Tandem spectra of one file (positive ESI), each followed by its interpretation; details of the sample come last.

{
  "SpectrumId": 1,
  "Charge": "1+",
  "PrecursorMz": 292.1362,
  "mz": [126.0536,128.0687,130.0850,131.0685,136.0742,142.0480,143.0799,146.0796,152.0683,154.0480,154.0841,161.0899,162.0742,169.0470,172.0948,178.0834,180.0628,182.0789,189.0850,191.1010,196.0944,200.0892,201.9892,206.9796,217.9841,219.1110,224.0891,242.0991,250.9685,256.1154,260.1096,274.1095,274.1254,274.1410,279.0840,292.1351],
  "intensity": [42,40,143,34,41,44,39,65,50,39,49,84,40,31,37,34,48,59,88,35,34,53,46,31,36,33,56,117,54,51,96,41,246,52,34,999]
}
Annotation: Ion formula probably C12H22NO7+. Retention 1.1 min.
Peak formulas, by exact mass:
- 292.1351 = C12H22NO7+ precursor
- 274.1254 = C12H20NO6+ (loss of H2O)
- 260.1096 = C11H18NO6+ (loss of CH4O)
- 256.1154 = C12H18NO5+ (loss of 2 H2O)
- 242.0991 = C11H16NO5+ (loss of CH6O2)
- 224.0891 = C11H14NO4+ (loss of CH8O3)
- 200.0892 = C9H14NO4+ (loss of C3H8O3)
- 196.0944 = C10H14NO3+ (loss of C2H8O4)
- 182.0789 = C9H12NO3+
- 180.0628 = C9H10NO3+
- 178.0834 = C10H12NO2+
- 172.0948 = C8H14NO3+
- 162.0742 = C6H12NO4+
- 154.0841 = C8H12NO2+
- 154.0480 = C7H8NO3+
- 152.0683 = C8H10NO2+
- 146.0796 = C6H12NO3+
- 142.0480 = C6H8NO3+
- 136.0742 = C8H10NO+
- 131.0685 = C6H11O3+
- 130.0850 = C6H12NO2+
- 128.0687 = C6H10NO2+
- 126.0536 = C6H8NO2+

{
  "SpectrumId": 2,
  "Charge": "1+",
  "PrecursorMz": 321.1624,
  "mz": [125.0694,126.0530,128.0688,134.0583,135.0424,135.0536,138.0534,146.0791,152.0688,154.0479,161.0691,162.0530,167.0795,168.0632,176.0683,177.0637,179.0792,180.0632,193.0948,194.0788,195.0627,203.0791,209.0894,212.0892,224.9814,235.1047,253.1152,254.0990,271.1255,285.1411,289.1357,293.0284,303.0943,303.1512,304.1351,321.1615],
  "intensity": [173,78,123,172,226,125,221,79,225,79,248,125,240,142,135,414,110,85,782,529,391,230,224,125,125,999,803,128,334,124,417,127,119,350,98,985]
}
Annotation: Ion C13H25N2O7+, likely [M+H]+ of C13H24N2O7; structure open. Retention 1.4 min.
Peak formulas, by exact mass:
- 321.1615 = C13H25N2O7+ precursor
- 304.1351 = C13H22NO7+ (loss of NH3)
- 303.1512 = C13H23N2O6+ (loss of H2O)
- 289.1357 = C12H21N2O6+ (loss of CH4O)
- 285.1411 = C13H21N2O5+ (loss of 2 H2O)
- 271.1255 = C12H19N2O5+ (loss of CH6O2)
- 254.0990 = C12H16NO5+ (loss of CH9NO2)
- 253.1152 = C12H17N2O4+ (loss of CH8O3)
- 235.1047 = C12H15N2O3+ (loss of CH10O4)
- 212.0892 = C10H14NO4+
- 209.0894 = C10H13N2O3+
- 203.0791 = C11H11N2O2+
- 195.0627 = C10H11O4+
- 194.0788 = C10H12NO3+
- 193.0948 = C10H13N2O2+
- 176.0683 = C10H10NO2+
- 168.0632 = C8H10NO3+
- 167.0795 = C8H11N2O2+
- 162.0530 = C9H8NO2+
- 161.0691 = C9H9N2O+
- 154.0479 = C7H8NO3+
- 152.0688 = C8H10NO2+
- 146.0791 = C6H12NO3+
- 138.0534 = C7H8NO2+
- 135.0536 = C7H7N2O+
- 135.0424 = C8H7O2+
- 134.0583 = C8H8NO+
- 128.0688 = C6H10NO2+
- 126.0530 = C6H8NO2+
- 125.0694 = C6H9N2O+

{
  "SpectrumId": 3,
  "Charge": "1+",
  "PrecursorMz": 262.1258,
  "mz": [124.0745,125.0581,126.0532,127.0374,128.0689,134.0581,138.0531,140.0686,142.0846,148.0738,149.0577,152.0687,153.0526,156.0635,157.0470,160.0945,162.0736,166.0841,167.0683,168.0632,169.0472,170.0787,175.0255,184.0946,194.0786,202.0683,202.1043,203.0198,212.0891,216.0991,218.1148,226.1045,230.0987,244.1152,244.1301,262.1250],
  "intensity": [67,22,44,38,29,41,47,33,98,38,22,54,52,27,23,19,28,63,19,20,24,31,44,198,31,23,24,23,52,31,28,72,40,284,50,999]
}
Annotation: Ion formula C11H20NO6+; adduct and structure open. Retention 1.3 min.
Peak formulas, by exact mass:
- 262.1250 = C11H20NO6+ precursor
- 244.1152 = C11H18NO5+ (loss of H2O)
- 230.0987 = C10H16NO5+ (loss of CH4O)
- 226.1045 = C11H16NO4+ (loss of 2 H2O)
- 212.0891 = C10H14NO4+ (loss of CH6O2)
- 202.1043 = C9H16NO4+ (loss of C2H4O2)
- 202.0683 = C8H12NO5+ (loss of C3H8O)
- 194.0786 = C10H12NO3+ (loss of CH8O3)
- 184.0946 = C9H14NO3+ (loss of C2H6O3)
- 170.0787 = C8H12NO3+ (loss of C3H8O3)
- 169.0472 = C8H9O4+ (loss of C3H11NO2)
- 168.0632 = C8H10NO3+ (loss of C3H10O3)
- 167.0683 = C9H11O3+ (loss of C2H9NO3)
- 166.0841 = C9H12NO2+ (loss of C2H8O4)
- 162.0736 = C6H12NO4+
- 160.0945 = C7H14NO3+
- 157.0470 = C7H9O4+
- 156.0635 = C7H10NO3+
- 153.0526 = C8H9O3+
- 152.0687 = C8H10NO2+
- 149.0577 = C9H9O2+
- 148.0738 = C9H10NO+
- 142.0846 = C7H12NO2+
- 140.0686 = C7H10NO2+
- 138.0531 = C7H8NO2+
- 134.0581 = C8H8NO+
- 128.0689 = C6H10NO2+
- 127.0374 = C6H7O3+
- 126.0532 = C6H8NO2+
- 125.0581 = C7H9O2+
- 124.0745 = C7H10NO+

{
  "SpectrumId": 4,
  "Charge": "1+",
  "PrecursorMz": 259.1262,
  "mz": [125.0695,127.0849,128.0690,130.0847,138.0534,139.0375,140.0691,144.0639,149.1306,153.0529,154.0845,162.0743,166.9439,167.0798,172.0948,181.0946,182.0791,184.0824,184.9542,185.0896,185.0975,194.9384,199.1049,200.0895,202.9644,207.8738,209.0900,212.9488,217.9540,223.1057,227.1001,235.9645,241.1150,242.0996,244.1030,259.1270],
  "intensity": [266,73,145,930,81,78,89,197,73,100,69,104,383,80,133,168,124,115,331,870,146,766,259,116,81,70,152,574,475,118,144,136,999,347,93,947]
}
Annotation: Ion C11H19N2O5+, likely [M+H]+ of C11H18N2O5; structure open. Retention 1.5 min.
Peak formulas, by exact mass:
- 259.1270 = C11H19N2O5+ precursor
- 242.0996 = C11H16NO5+ (loss of NH3)
- 241.1150 = C11H17N2O4+ (loss of H2O)
- 227.1001 = C10H15N2O4+ (loss of CH4O)
- 223.1057 = C11H15N2O3+ (loss of 2 H2O)
- 209.0900 = C10H13N2O3+ (loss of CH6O2)
- 200.0895 = C9H14NO4+ (loss of C2H5NO)
- 199.1049 = C9H15N2O3+ (loss of C2H4O2)
- 185.0896 = C8H13N2O3+ (loss of C3H6O2)
- 184.0824 = C8H12N2O3+•
- 182.0791 = C9H12NO3+ (loss of C2H7NO2)
- 181.0946 = C9H13N2O2+ (loss of C2H6O3)
- 172.0948 = C8H14NO3+ (loss of C3H5NO2)
- 167.0798 = C8H11N2O2+ (loss of C3H8O3)
- 162.0743 = C6H12NO4+ (loss of C5H7NO)
- 154.0845 = C8H12NO2+
- 153.0529 = C8H9O3+
- 144.0639 = C6H10NO3+
- 140.0691 = C7H10NO2+
- 139.0375 = C7H7O3+
- 138.0534 = C7H8NO2+
- 130.0847 = C6H12NO2+
- 128.0690 = C6H10NO2+
- 127.0849 = C6H11N2O+
- 125.0695 = C6H9N2O+

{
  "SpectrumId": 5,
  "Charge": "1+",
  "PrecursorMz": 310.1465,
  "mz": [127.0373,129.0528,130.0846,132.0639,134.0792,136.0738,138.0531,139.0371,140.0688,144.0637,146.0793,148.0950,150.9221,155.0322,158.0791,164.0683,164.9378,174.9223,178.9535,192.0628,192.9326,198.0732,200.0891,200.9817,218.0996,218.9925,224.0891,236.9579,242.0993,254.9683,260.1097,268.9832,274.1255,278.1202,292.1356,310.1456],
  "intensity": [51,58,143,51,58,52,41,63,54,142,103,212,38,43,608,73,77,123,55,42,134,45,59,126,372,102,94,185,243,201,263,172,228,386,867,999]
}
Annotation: Ion C12H24NO8+, likely [M+H]+ of C12H23NO8; structure open. Retention 1.0 min.
Peak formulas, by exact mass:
- 310.1456 = C12H24NO8+ precursor
- 292.1356 = C12H22NO7+ (loss of H2O)
- 278.1202 = C11H20NO7+ (loss of CH4O)
- 274.1255 = C12H20NO6+ (loss of 2 H2O)
- 260.1097 = C11H18NO6+ (loss of CH6O2)
- 242.0993 = C11H16NO5+ (loss of CH8O3)
- 224.0891 = C11H14NO4+ (loss of CH10O4)
- 218.0996 = C9H16NO5+ (loss of C3H8O3)
- 200.0891 = C9H14NO4+
- 198.0732 = C9H12NO4+
- 192.0628 = C10H10NO3+
- 164.0683 = C9H10NO2+
- 158.0791 = C7H12NO3+
- 155.0322 = C7H7O4+
- 148.0950 = C6H14NO3+
- 146.0793 = C6H12NO3+
- 144.0637 = C6H10NO3+
- 140.0688 = C7H10NO2+
- 139.0371 = C7H7O3+
- 138.0531 = C7H8NO2+
- 136.0738 = C8H10NO+
- 134.0792 = C5H12NO3+
- 132.0639 = C5H10NO3+
- 130.0846 = C6H12NO2+
- 129.0528 = C6H9O3+
- 127.0373 = C6H7O3+

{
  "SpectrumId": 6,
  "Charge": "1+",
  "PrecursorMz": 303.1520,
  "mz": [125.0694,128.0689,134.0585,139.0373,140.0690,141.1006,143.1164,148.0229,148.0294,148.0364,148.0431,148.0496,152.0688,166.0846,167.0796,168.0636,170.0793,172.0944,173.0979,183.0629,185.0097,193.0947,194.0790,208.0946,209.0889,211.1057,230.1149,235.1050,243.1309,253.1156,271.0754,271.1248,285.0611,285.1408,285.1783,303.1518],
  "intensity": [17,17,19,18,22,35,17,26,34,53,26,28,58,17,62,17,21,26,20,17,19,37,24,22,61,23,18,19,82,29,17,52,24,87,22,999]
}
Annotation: Ion formula C13H23N2O6+; adduct and structure open. Retention 1.5 min.
Peak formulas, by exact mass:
- 303.1518 = C13H23N2O6+ precursor
- 285.1408 = C13H21N2O5+ (loss of H2O)
- 271.1248 = C12H19N2O5+ (loss of CH4O)
- 253.1156 = C12H17N2O4+ (loss of CH6O2)
- 243.1309 = C11H19N2O4+ (loss of C2H4O2)
- 235.1050 = C12H15N2O3+ (loss of CH8O3)
- 211.1057 = C10H15N2O3+ (loss of C3H8O3)
- 209.0889 = C10H13N2O3+ (loss of C3H10O3)
- 208.0946 = C11H14NO3+ (loss of C2H9NO3)
- 194.0790 = C10H12NO3+
- 193.0947 = C10H13N2O2+
- 183.0629 = C9H11O4+
- 172.0944 = C8H14NO3+
- 170.0793 = C8H12NO3+
- 168.0636 = C8H10NO3+
- 167.0796 = C8H11N2O2+
- 166.0846 = C9H12NO2+
- 152.0688 = C8H10NO2+
- 148.0496 = C9H8O2+•
- 148.0229 = C4H6NO5+
- 143.1164 = C7H15N2O+
- 141.1006 = C7H13N2O+
- 140.0690 = C7H10NO2+
- 139.0373 = C7H7O3+
- 134.0585 = C8H8NO+
- 128.0689 = C6H10NO2+
- 125.0694 = C6H9N2O+

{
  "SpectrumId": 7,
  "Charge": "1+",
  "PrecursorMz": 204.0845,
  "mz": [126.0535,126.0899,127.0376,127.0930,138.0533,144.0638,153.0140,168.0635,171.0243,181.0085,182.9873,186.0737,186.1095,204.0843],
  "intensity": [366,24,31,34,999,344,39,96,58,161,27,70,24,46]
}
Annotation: Ion formula C8H14NO5+; adduct and structure open. Likely class: Organooxygen compounds. Possibly formed in the source. Retention 1.0 min.
Peak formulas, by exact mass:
- 204.0843 = C8H14NO5+ precursor
- 186.0737 = C8H12NO4+ (loss of H2O)
- 168.0635 = C8H10NO3+ (loss of 2 H2O)
- 144.0638 = C6H10NO3+ (loss of C2H4O2)
- 138.0533 = C7H8NO2+ (loss of CH6O3)
- 126.0535 = C6H8NO2+ (loss of C2H6O3)

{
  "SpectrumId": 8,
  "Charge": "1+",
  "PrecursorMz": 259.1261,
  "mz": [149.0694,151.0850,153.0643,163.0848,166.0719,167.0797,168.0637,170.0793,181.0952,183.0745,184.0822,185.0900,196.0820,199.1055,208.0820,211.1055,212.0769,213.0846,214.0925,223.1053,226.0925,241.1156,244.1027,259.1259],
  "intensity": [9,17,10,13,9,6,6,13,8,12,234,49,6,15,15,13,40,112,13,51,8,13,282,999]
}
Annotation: Ion C11H19N2O5+, likely [M+H]+ of C11H18N2O5; structure open. Retention 0.7 min.
Peak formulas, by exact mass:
- 259.1259 = C11H19N2O5+ precursor
- 244.1027 = C10H16N2O5+•
- 241.1156 = C11H17N2O4+ (loss of H2O)
- 223.1053 = C11H15N2O3+ (loss of 2 H2O)
- 213.0846 = C9H13N2O4+ (loss of C2H6O)
- 212.0769 = C9H12N2O4+•
- 211.1055 = C10H15N2O3+ (loss of CH4O2)
- 199.1055 = C9H15N2O3+ (loss of C2H4O2)
- 185.0900 = C8H13N2O3+ (loss of C3H6O2)
- 184.0822 = C8H12N2O3+•
- 183.0745 = C8H11N2O3+ (loss of C3H8O2)
- 170.0793 = C8H12NO3+ (loss of C3H7NO2)
- 163.0848 = C9H11N2O+ (loss of C2H8O4)
- 151.0850 = C8H11N2O+
Ranked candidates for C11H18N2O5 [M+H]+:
- aplysiapalythine C, CN=C1CC(O)(CO)CC(NCC(=O)O)=C1OC (0.29)
- COC1=C(NC=C(O)CO)CC(O)(CO)CC1=N (in silico) (0.06)
- not listed (0.65)

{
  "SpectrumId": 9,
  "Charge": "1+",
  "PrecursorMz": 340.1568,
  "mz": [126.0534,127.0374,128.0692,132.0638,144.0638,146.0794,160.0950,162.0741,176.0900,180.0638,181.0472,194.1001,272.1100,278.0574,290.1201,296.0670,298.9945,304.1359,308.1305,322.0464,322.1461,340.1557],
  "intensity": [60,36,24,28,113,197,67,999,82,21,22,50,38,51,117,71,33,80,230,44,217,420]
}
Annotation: Ion formula C13H26NO9+; adduct and structure open. Likely class: Organooxygen compounds. Retention 0.9 min.
Peak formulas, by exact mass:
- 340.1557 = C13H26NO9+ precursor
- 322.1461 = C13H24NO8+ (loss of H2O)
- 308.1305 = C12H22NO8+ (loss of CH4O)
- 304.1359 = C13H22NO7+ (loss of 2 H2O)
- 290.1201 = C12H20NO7+ (loss of CH6O2)
- 194.1001 = C7H16NO5+
- 176.0900 = C7H14NO4+
- 162.0741 = C6H12NO4+
- 160.0950 = C7H14NO3+
- 146.0794 = C6H12NO3+
- 144.0638 = C6H10NO3+
- 126.0534 = C6H8NO2+

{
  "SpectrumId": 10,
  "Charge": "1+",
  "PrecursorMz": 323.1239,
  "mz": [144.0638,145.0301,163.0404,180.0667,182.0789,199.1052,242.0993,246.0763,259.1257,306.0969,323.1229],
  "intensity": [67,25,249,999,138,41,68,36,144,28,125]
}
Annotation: Ion C12H23N2O6S+, likely [M+H]+ of C12H22N2O6S; structure open. Likely class: Carboxylic acids and derivatives. Retention 1.1 min.
Peak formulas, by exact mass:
- 323.1229 = C12H23N2O6S+ precursor
- 259.1257 = C11H19N2O5+ (loss of CH4OS)
- 242.0993 = C11H16NO5+ (loss of CH7NOS)
- 199.1052 = C9H15N2O3+
- 182.0789 = C9H12NO3+
- 180.0667 = C6H14NO3S+
- 163.0404 = C6H11O3S+
- 144.0638 = C6H10NO3+

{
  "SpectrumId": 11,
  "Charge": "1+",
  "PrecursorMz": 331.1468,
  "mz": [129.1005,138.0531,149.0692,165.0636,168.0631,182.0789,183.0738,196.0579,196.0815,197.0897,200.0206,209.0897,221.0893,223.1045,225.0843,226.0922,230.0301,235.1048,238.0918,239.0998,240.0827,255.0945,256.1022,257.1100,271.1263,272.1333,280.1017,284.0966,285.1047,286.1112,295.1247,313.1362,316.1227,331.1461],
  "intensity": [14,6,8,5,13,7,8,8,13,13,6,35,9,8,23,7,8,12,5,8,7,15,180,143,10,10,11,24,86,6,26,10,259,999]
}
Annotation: Ion C14H23N2O7+, likely [M+H]+ of C14H22N2O7; structure open. Likely class: Carboxylic acids and derivatives. Retention 1.2 min.
Peak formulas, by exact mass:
- 331.1461 = C14H23N2O7+ precursor
- 316.1227 = C13H20N2O7+•
- 295.1247 = C14H19N2O5+ (loss of 2 H2O)
- 285.1047 = C12H17N2O6+ (loss of C2H6O)
- 271.1263 = C12H19N2O5+ (loss of C2H4O2)
- 257.1100 = C11H17N2O5+ (loss of C3H6O2)
- 256.1022 = C11H16N2O5+•
- 255.0945 = C11H15N2O5+ (loss of C3H8O2)
- 235.1048 = C12H15N2O3+ (loss of C2H8O4)
- 225.0843 = C10H13N2O4+
- 209.0897 = C10H13N2O3+
- 197.0897 = C9H13N2O3+
- 168.0631 = C8H10NO3+
- 129.1005 = C6H13N2O+

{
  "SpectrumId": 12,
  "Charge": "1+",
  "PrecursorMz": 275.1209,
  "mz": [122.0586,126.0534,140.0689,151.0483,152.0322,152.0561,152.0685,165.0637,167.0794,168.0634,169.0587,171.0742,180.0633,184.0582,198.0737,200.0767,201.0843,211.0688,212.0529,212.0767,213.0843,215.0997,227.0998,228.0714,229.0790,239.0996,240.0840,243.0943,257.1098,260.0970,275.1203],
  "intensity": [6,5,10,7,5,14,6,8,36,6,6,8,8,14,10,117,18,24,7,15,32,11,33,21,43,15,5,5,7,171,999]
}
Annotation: Ion C11H19N2O6+, likely [M+H]+ of C11H18N2O6; structure open. Retention 0.9 min.
Peak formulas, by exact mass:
- 275.1203 = C11H19N2O6+ precursor
- 260.0970 = C10H16N2O6+•
- 257.1098 = C11H17N2O5+ (loss of H2O)
- 239.0996 = C11H15N2O4+ (loss of 2 H2O)
- 229.0790 = C9H13N2O5+ (loss of C2H6O)
- 228.0714 = C9H12N2O5+•
- 227.0998 = C10H15N2O4+ (loss of CH4O2)
- 215.0997 = C9H15N2O4+ (loss of C2H4O2)
- 213.0843 = C9H13N2O4+ (loss of C2H6O2)
- 211.0688 = C9H11N2O4+ (loss of C2H8O2)
- 201.0843 = C8H13N2O4+ (loss of C3H6O2)
- 200.0767 = C8H12N2O4+•
- 198.0737 = C9H12NO4+ (loss of C2H7NO2)
- 184.0582 = C8H10NO4+ (loss of C3H9NO2)
- 180.0633 = C9H10NO3+ (loss of C2H9NO3)
- 171.0742 = C7H11N2O3+
- 167.0794 = C8H11N2O2+
- 165.0637 = C8H9N2O2+
- 140.0689 = C7H10NO2+

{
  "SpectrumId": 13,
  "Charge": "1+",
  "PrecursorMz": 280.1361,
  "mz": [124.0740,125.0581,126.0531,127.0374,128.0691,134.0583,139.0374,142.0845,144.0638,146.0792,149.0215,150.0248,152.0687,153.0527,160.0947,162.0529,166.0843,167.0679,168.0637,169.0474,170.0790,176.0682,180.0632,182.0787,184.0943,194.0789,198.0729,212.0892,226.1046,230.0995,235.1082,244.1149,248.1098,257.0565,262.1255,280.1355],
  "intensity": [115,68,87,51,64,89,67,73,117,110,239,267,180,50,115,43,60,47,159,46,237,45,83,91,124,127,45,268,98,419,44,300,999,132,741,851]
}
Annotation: Ion C11H22NO7+, likely [M+H]+ of C11H21NO7; structure open. Retention 0.9 min.
Peak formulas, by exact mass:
- 280.1355 = C11H22NO7+ precursor
- 262.1255 = C11H20NO6+ (loss of H2O)
- 248.1098 = C10H18NO6+ (loss of CH4O)
- 244.1149 = C11H18NO5+ (loss of 2 H2O)
- 230.0995 = C10H16NO5+ (loss of CH6O2)
- 226.1046 = C11H16NO4+ (loss of 3 H2O)
- 212.0892 = C10H14NO4+ (loss of CH8O3)
- 198.0729 = C9H12NO4+ (loss of C2H10O3)
- 194.0789 = C10H12NO3+ (loss of CH10O4)
- 184.0943 = C9H14NO3+ (loss of C2H8O4)
- 182.0787 = C9H12NO3+ (loss of C2H10O4)
- 180.0632 = C9H10NO3+
- 176.0682 = C10H10NO2+
- 170.0790 = C8H12NO3+
- 169.0474 = C8H9O4+
- 168.0637 = C8H10NO3+
- 167.0679 = C9H11O3+
- 166.0843 = C9H12NO2+
- 162.0529 = C9H8NO2+
- 160.0947 = C7H14NO3+
- 153.0527 = C8H9O3+
- 152.0687 = C8H10NO2+
- 149.0215 = C8H5O3+
- 146.0792 = C6H12NO3+
- 144.0638 = C6H10NO3+
- 142.0845 = C7H12NO2+
- 139.0374 = C7H7O3+
- 134.0583 = C8H8NO+
- 128.0691 = C6H10NO2+
- 127.0374 = C6H7O3+
- 126.0531 = C6H8NO2+
- 125.0581 = C7H9O2+
- 124.0740 = C7H10NO+

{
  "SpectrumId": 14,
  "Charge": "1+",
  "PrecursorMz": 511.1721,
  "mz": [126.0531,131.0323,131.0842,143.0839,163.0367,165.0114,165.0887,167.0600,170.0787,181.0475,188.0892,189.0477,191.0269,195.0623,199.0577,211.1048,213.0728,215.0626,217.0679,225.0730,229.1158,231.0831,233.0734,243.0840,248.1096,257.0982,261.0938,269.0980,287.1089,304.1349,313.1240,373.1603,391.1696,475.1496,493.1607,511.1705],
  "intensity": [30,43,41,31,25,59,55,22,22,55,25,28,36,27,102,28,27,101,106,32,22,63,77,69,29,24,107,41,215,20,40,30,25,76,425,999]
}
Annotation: Best formula C19H21F3N10O4 as [M+H]+; not identified further. Retention 1.4 min.
Peak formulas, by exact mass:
- 511.1705 = C19H22F3N10O4+ precursor
- 493.1607 = C19H20F3N10O3+ (loss of H2O)
- 475.1496 = C19H18F3N10O2+ (loss of 2 H2O)
- 304.1349 = C12H17F3N5O+
- 248.1096 = C9H13F3N5+
- 229.1158 = C10H17N2O4+
- 211.1048 = C10H15N2O3+
- 188.0892 = C8H14NO4+
- 181.0475 = C9H9O4+
- 170.0787 = C8H12NO3+
- 165.0887 = C10H13O2+
- 163.0367 = C9H7O3+
- 131.0323 = C5H7O4+
- 126.0531 = C6H8NO2+

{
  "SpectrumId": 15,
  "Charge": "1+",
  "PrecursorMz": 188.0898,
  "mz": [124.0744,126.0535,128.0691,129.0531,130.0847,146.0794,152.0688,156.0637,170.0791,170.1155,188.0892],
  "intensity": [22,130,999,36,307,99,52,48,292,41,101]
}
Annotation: Ion formula C8H14NO4+; adduct and structure open. Retention 1.5 min.
Peak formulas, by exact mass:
- 188.0892 = C8H14NO4+ precursor
- 170.0791 = C8H12NO3+ (loss of H2O)
- 156.0637 = C7H10NO3+ (loss of CH4O)
- 152.0688 = C8H10NO2+ (loss of 2 H2O)
- 146.0794 = C6H12NO3+ (loss of C2H2O)
- 130.0847 = C6H12NO2+ (loss of C2H2O2)
- 128.0691 = C6H10NO2+ (loss of C2H4O2)
- 126.0535 = C6H8NO2+ (loss of C2H6O2)

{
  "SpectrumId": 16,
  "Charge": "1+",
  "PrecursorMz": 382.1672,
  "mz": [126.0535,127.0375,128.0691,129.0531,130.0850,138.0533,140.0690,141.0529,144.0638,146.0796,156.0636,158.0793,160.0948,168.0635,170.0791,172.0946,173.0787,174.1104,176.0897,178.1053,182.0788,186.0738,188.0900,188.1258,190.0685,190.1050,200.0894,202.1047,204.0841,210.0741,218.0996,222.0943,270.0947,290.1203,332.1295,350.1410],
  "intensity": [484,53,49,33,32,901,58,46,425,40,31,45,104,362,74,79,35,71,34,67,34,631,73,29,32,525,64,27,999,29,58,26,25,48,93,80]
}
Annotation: Ion C15H28NO10+, likely [M+H]+ of C15H27NO10; structure open. Likely class: Organooxygen compounds. Retention 1.3 min.
Peak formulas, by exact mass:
- 350.1410 = C14H24NO9+ (loss of CH4O)
- 332.1295 = C14H22NO8+ (loss of CH6O2)
- 290.1203 = C12H20NO7+ (loss of C3H8O3)
- 218.0996 = C9H16NO5+
- 204.0841 = C8H14NO5+
- 200.0894 = C9H14NO4+
- 190.1050 = C8H16NO4+
- 188.0900 = C8H14NO4+
- 186.0738 = C8H12NO4+
- 178.1053 = C7H16NO4+
- 174.1104 = C8H16NO3+
- 172.0946 = C8H14NO3+
- 170.0791 = C8H12NO3+
- 168.0635 = C8H10NO3+
- 160.0948 = C7H14NO3+
- 158.0793 = C7H12NO3+
- 144.0638 = C6H10NO3+
- 141.0529 = C7H9O3+
- 140.0690 = C7H10NO2+
- 138.0533 = C7H8NO2+
- 128.0691 = C6H10NO2+
- 127.0375 = C6H7O3+
- 126.0535 = C6H8NO2+

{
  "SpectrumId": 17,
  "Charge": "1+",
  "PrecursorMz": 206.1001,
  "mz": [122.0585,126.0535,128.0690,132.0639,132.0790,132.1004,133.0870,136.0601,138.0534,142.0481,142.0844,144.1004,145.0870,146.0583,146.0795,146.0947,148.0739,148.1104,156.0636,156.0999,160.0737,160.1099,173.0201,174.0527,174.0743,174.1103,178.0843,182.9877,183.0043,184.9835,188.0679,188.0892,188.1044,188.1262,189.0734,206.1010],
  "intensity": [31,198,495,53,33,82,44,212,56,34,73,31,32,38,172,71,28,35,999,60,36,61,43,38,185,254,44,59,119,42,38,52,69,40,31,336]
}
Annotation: Ion formula C8H16NO5+; adduct and structure open. Retention 1.3 min.
Peak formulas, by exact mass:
- 206.1010 = C8H16NO5+ precursor
- 188.0892 = C8H14NO4+ (loss of H2O)
- 174.0743 = C7H12NO4+ (loss of CH4O)
- 156.0636 = C7H10NO3+ (loss of CH6O2)
- 146.0795 = C6H12NO3+ (loss of C2H4O2)
- 142.0844 = C7H12NO2+ (loss of CH2O2 + H2O)
- 138.0534 = C7H8NO2+ (loss of CH8O3)
- 132.1004 = C6H14NO2+ (loss of C2H2O3)
- 132.0639 = C5H10NO3+ (loss of C3H6O2)
- 128.0690 = C6H10NO2+ (loss of C2H6O3)
- 126.0535 = C6H8NO2+ (loss of C2H8O3)

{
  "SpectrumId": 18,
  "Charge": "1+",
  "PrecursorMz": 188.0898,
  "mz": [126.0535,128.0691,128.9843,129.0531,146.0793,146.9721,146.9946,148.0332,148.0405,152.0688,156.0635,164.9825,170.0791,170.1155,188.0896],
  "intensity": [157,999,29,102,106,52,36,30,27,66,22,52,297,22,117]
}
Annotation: Ion formula C8H14NO4+; adduct and structure open. Retention 1.1 min.
Peak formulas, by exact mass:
- 188.0896 = C8H14NO4+ precursor
- 170.0791 = C8H12NO3+ (loss of H2O)
- 152.0688 = C8H10NO2+ (loss of 2 H2O)
- 146.0793 = C6H12NO3+ (loss of C2H2O)
- 129.0531 = C6H9O3+ (loss of C2H5NO)
- 128.0691 = C6H10NO2+ (loss of C2H4O2)
- 126.0535 = C6H8NO2+ (loss of C2H6O2)

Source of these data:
Listed for the study as a whole: Synechococcus, environmental samples
MS platform: Orbitrap Fusion
Preparation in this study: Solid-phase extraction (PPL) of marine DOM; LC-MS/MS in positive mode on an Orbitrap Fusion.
Method: positive mode MS2, Orbitrap Fusion
Material: algal extract diluted in marine DOM
Dataset: DOM Interlab-LCMS 2021 - lab20
